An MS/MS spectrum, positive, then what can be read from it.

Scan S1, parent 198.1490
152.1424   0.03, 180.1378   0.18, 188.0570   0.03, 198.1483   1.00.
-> Composition C11H20NO2+; not identified further. Elutes at 4.9 min.
Peaks:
152.1424 C10H18N+
180.1378 C11H18NO+
198.1483 precursor

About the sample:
Source given for the study: environmental samples
Acquired on: LTQ Orbitrap Elite
Preparation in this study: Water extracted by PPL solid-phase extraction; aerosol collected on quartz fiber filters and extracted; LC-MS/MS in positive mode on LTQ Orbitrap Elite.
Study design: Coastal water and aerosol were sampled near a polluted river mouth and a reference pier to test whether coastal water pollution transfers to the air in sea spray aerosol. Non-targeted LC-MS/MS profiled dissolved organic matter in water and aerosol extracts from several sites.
Sample metadata: material: seawater or river water; latitude and longitude as deposited: 32.87 N, 117.26 W; setting: surf zone; method: LC-MS/MS positive mode, LTQ Orbitrap Elite; extract: PPL solid-phase extraction
Dataset: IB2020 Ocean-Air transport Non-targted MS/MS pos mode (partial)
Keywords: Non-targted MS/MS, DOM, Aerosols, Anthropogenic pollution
